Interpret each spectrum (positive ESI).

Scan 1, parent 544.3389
++++ over 60%: 104.1070 [C5H14NO+]	184.0733 [C5H15NO4P+]
++ 5 to 25%: 86.0967 [C5H12N+]	124.9997 [C2H6O4P+]	526.3317 [C28H49NO6P+]
+ up to 5%: 55.0328	60.0813 [C3H10N+]	91.9101	443.5410
ID: [M+H]+ of LPC 20:4, C28H50NO7P (rule-based lipid annotation). RT 6.0 min.

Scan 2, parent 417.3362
++++ over 60%: 417.3369 [C27H45O3+ precursor]
+++ 25 to 60%: 399.3268 [C27H43O2+]
++ 5 to 25%: 69.0705 [C5H9+]	81.0703 [C6H9+]	95.0856 [C7H11+]	107.0860 [C8H11+]	109.1017 [C8H13+]	121.1017 [C9H13+]	133.1009 [C10H13+]	175.1124 [C12H15O+]	381.3157 [C27H41O+]
+ up to 5%: 90.9771	93.0702 [C7H9+]	121.0649 [C8H9O+]	135.1169 [C10H15+]	147.1171 [C11H15+]	149.0966 [C10H13O+]	149.1330 [C11H17+]	151.1126 [C10H15O+]	159.0812 [C11H11O+]	159.1176 [C12H15+]	165.0900	183.1177 [C14H15+]	187.1492 [C14H19+]	201.1278 [C14H17O+]	215.1435 [C15H19O+]	215.1804 [C16H23+]	397.9729
ID: Composition C27H45O3+; not identified further. Likely class: Steroids and steroid derivatives. RT 6.2 min.

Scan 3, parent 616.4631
++++ over 60%: 89.0599 [C4H9O2+]
+++ 25 to 60%: 85.1013 [C6H13+]	133.0860 [C6H13O3+]
++ 5 to 25%: 57.0704 [C4H9+]	71.0859 [C5H11+]	73.0651 [C4H9O+]	87.0441 [C4H7O2+]	117.0912 [C6H13O2+]	177.1123 [C8H17O4+]
+ up to 5%: 83.0855	99.1175	217.9652	229.2169	233.8236	543.2086
ID: Ion C30H66NO11+, likely [M+NH4]+ of C30H62O11; structure open. Likely class: Organooxygen compounds. RT 6.3 min.
Ranked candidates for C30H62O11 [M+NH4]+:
- CCCCCCCCCCOCCOCCOCCOCCOCCOCCOCCOCCOCCOCCO (46%)
- other (54%)

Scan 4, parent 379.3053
++++ over 60%: 89.0599 [C4H9O2+]
+++ 25 to 60%: 85.1014 [C6H13+]	133.0860 [C6H13O3+]
++ 5 to 25%: 57.0704 [C4H9+]	71.0859 [C5H11+]	73.0651 [C4H9O+]	177.1124 [C8H17O4+]	301.2148
+ up to 5%: 83.0858	87.0443	99.1169	107.0704	138.8795	151.0965	216.7915	239.1488	283.3286
ID: Composition C20H43O6+; not identified further. Likely class: Organooxygen compounds. RT 6.3 min.

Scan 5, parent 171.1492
++++ over 60%: 72.0447 [C3H6NO+]	89.0711 [C3H9N2O+]	171.1495 [C9H19N2O+ precursor]
+++ 25 to 60%: 148.9774
++ 5 to 25%: 72.9377	83.0857 [C6H11+]	88.9527	107.9510	130.9670
+ up to 5%: 54.9554	55.0549 [C4H7+]	76.9153	78.1041	89.9402	97.0081	106.9635	125.9613	143.0863	147.9700	159.8339
ID: Composition C9H19N2O+; not identified further. RT 6.3 min.
Ranked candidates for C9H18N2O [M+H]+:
- 3-Cyclohexyl-1,1-dimethylurea, CN(C)C(=O)NC1CCCCC1 (38%)
- other (62%)

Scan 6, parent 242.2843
++++ over 60%: 242.2841 [C16H36N+ precursor]
++ 5 to 25%: 57.0705 [C4H9+]	70.8978	71.0858 [C5H11+]	85.1018 [C6H13+]	104.9076
ID: Composition C16H36N+; not identified further. Likely class: Organonitrogen compounds. RT 6.4 min.

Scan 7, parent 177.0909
++++ over 60%: 177.0910 [C11H13O2+ precursor]
++ 5 to 25%: 88.0220	91.0547 [C7H7+]	119.0496 [C8H7O+]	121.0650 [C8H9O+]	134.0967	144.9634	149.0969 [C10H13O+]
+ up to 5%: 58.0658	90.1032
ID: Composition C11H13O2+; not identified further. RT 6.5 min.

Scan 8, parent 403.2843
++++ over 60%: 151.0755 [C9H11O2+]	191.1066 [C12H15O2+]
++ 5 to 25%: 81.0704 [C6H9+]	95.0858 [C7H11+]	107.0856 [C8H11+]	177.0916 [C11H13O2+]	205.1223 [C13H17O2+]	403.2831 [C25H39O4+ precursor]
+ up to 5%: 83.0856	128.0079	261.7917	351.7491
ID: Composition C25H39O4+; not identified further. RT 6.5 min.

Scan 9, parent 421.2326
++++ over 60%: 421.2330 [C18H39NaO7P+ precursor]
+++ 25 to 60%: 146.9820 [C2H5NaO4P+]	321.1440 [C12H27NaO6P+]
++ 5 to 25%: 80.9479	203.0446 [C6H13NaO4P+]	221.0552 [C6H15NaO5P+]
+ up to 5%: 57.9426	58.9684	90.9767	141.0885	158.9646	216.9232	257.0518	341.2651 [C18H38NaO4+]
ID: Ion C18H39NaO7P+, likely [M+Na]+ of C18H39O7P; structure open. Likely class: Organic phosphoric acids and derivatives. RT 6.5 min.
Ranked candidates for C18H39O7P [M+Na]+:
- Tri(butoxyethyl)phosphate, CCCCOCCOP(=O)(OCCOCCCC)OCCOCCCC (17%)
- other (83%)

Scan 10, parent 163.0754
++++ over 60%: 105.0336 [C7H5O+]
+++ 25 to 60%: 163.0754 [C10H11O2+ precursor]
++ 5 to 25%: 100.0247
+ up to 5%: 53.0395	79.0546	82.0141	107.0859	113.9642	118.0352	135.1183
ID: Composition C10H11O2+; not identified further. RT 6.6 min.
Ranked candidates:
- Benzoylacetone, CC(=O)CC(=O)c1ccccc1 as [M+H]+ (30%)
- Allyl benzoate, C=CCOC(=O)c1ccccc1 as [M+H]+ (7%)
- 3-hydroxypropyl benzoate, O=C(OCCCO)c1ccccc1 as [M+H-H2O]+ (5%)
- 2-hydroxypropyl benzoate, CC(O)COC(=O)c1ccccc1 as [M+H-H2O]+ (4%)
- other (54%)

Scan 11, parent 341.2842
++++ over 60%: 323.2735 [C24H35+]	341.2863 [C24H37O+ precursor]
++ 5 to 25%: 54.0106	81.0703 [C6H9+]	95.0857 [C7H11+]	105.0698 [C8H9+]	135.1171 [C10H15+]	159.1176 [C12H15+]	175.1481 [C13H19+]	198.0421	199.1489 [C15H19+]	213.1646 [C16H21+]
ID: Composition C24H37O+; not identified further. RT 6.6 min.

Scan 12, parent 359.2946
++++ over 60%: 95.0855 [C7H11+]	121.1013 [C9H13+]	135.1170 [C10H15+]	149.1327 [C11H17+]	359.2946 [C24H39O2+ precursor]
+++ 25 to 60%: 81.0702 [C6H9+]	93.0699 [C7H9+]	107.0858 [C8H11+]	109.1015 [C8H13+]	163.1482 [C12H19+]	195.1382 [C12H19O2+]
++ 5 to 25%: 67.0548 [C5H7+]	83.0859 [C6H11+]	119.0857 [C9H11+]	123.1168 [C9H15+]	133.1011 [C10H13+]	147.1174 [C11H15+]	161.1327 [C12H17+]	165.0916	175.1486 [C13H19+]	177.1276 [C12H17O+]	177.1638 [C13H21+]	181.1225 [C11H17O2+]	189.1642 [C14H21+]	209.1540 [C13H21O2+]	217.1959 [C16H25+]	235.1699 [C15H23O2+]	249.1852 [C16H25O2+]
ID: Neutral formula C24H40O3 ([M+H-H2O]+); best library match Lithocholic acid, SMILES CC(CCC(=O)O)C1CCC2C3CCC4CC(O)CCC4(C)C3CCC12C. A positional isomer or stereoisomer could give the same spectrum. Belongs to Steroids and steroid derivatives. RT 6.6 min.

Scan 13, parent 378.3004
++++ over 60%: 107.0492 [C7H7O+]	168.1021 [C9H14NO2+]
++ 5 to 25%: 133.0650 [C9H9O+]	378.3008 [C23H40NO3+ precursor]
+ up to 5%: 57.0704	59.0514	62.0021	71.0859	81.0699	105.0702	108.0526	123.0251	125.8619	150.0911	151.0757	169.1054	360.2902 [C23H38NO2+]
ID: Composition C23H40NO3+; not identified further. Likely class: Benzene and substituted derivatives. RT 6.6 min.

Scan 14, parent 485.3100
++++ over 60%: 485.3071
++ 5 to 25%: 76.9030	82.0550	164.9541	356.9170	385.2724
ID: Not annotated. RT 6.6 min.

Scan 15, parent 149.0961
++++ over 60%: 149.0963 [C10H13O+ precursor]
++ 5 to 25%: 93.0702 [C7H9+]	121.0289	121.1013 [C9H13+]
+ up to 5%: 91.0544 [C7H7+]	91.9113	105.0702 [C8H9+]	107.0854 [C8H11+]	121.0363
ID: Composition C10H13O+; not identified further. RT 6.7 min.
Ranked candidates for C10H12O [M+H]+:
- Mesitaldehyde, Cc1cc(C)c(C=O)c(C)c1 (9%)
- Cuminaldehyde, CC(C)c1ccc(C=O)cc1 (3%)
- 2,4,5-trimethylbenzaldehyde, Cc1cc(C)c(C=O)cc1C (3%)
- other (85%)

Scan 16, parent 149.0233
++++ over 60%: 149.0236 [C8H5O3+ precursor]
++ 5 to 25%: 93.0700	121.0285 [C7H5O2+]	121.1013
+ up to 5%: 65.0391 [C5H5+]	67.0546	69.0703	79.0546	81.0702	91.0545	93.0339 [C6H5O+]	98.0363	105.0338	105.0701	107.0857	122.0317
ID: Composition C8H5O3+; not identified further. RT 6.7 min.

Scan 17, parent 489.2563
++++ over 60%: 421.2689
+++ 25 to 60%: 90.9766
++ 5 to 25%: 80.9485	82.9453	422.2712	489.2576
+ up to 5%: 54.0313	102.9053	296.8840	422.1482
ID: Unknown. RT 6.7 min.

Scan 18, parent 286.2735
++++ over 60%: 58.0656 [C3H8N+]	62.0605 [C2H8NO+]
++ 5 to 25%: 57.0706 [C4H9+]	152.1998	233.1912	269.2498
ID: N-acylethanolamine; NAE 15:0; C17H35NO2; [M+H]+. RT 6.8 min.

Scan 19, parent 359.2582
++++ over 60%: 191.1068 [C12H15O2+]
+++ 25 to 60%: 151.0755 [C9H11O2+]	175.1116 [C12H15O+]	177.0911 [C11H13O2+]	205.1225 [C13H17O2+]
++ 5 to 25%: 81.0704 [C6H9+]	95.0859 [C7H11+]	135.0810 [C9H11O+]	189.1276 [C13H17O+]	359.2590 [C23H35O3+ precursor]
+ up to 5%: 55.9376	69.0705	83.0862	109.1023	111.0447	135.1174	149.0964	149.1328	161.0972 [C11H13O+]	173.0970	178.0646	187.1132	192.1113	199.1138	217.1242	224.8965	231.1377	341.2471
ID: Composition C23H35O3+; not identified further. RT 6.8 min.

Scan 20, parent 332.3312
++++ over 60%: 332.3317 [C23H42N+ precursor]
+++ 25 to 60%: 91.0542 [C7H7+]
++ 5 to 25%: 58.0656 [C3H8N+]	74.9420	87.0382	119.0860 [C9H11+]	195.9707	240.2690 [C16H34N+]
ID: Composition C23H42N+; not identified further. Likely class: Benzene and substituted derivatives. RT 6.9 min.

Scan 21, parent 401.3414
++++ over 60%: 383.3309 [C27H43O+]
+++ 25 to 60%: 401.3417 [C27H45O2+ precursor]
++ 5 to 25%: 57.0703 [C4H9+]	81.0702 [C6H9+]	95.0857 [C7H11+]	105.0705 [C8H9+]	109.1014 [C8H13+]	121.1012 [C9H13+]	133.1012 [C10H13+]	135.1172 [C10H15+]	145.1008 [C11H13+]	149.0964 [C10H13O+]	157.1011 [C12H13+]	159.1163 [C12H15+]	241.9507	344.7047	365.3222 [C27H41+]	384.3355
+ up to 5%: 91.9143	97.1012 [C7H13+]	170.8733	185.1323 [C14H17+]	198.8557
ID: Composition C27H45O2+; not identified further. Likely class: Steroids and steroid derivatives. RT 6.9 min.

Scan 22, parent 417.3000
++++ over 60%: 165.0913 [C10H13O2+]
++ 5 to 25%: 81.0703 [C6H9+]	95.0856 [C7H11+]	149.0961 [C10H13O+]	163.1117 [C11H15O+]	177.0915 [C11H13O2+]	191.1074 [C12H15O2+]	203.1073 [C13H15O2+]	205.1228 [C13H17O2+]	399.2885 [C26H39O3+]	417.2999 [C26H41O4+ precursor]
+ up to 5%: 64.9778	93.0701	97.1010	107.0858	109.1014	121.1016	133.0870	135.1160	137.0963	149.1335	166.0949	175.1118	189.0904	199.1121	229.1952	253.9110	371.2968
ID: Composition C26H41O4+; not identified further. Likely class: Prenol lipids. RT 7.0 min.

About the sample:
Organism or sample type: Rattus norvegicus
Mass spectrometer: Q Exactive
Preparation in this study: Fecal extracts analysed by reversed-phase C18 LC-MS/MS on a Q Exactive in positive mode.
Treatment: prebiotic diet
Setting: chronic disruption of rhythms
Material: feces
Data set: ONR Primary - Rat - fecal
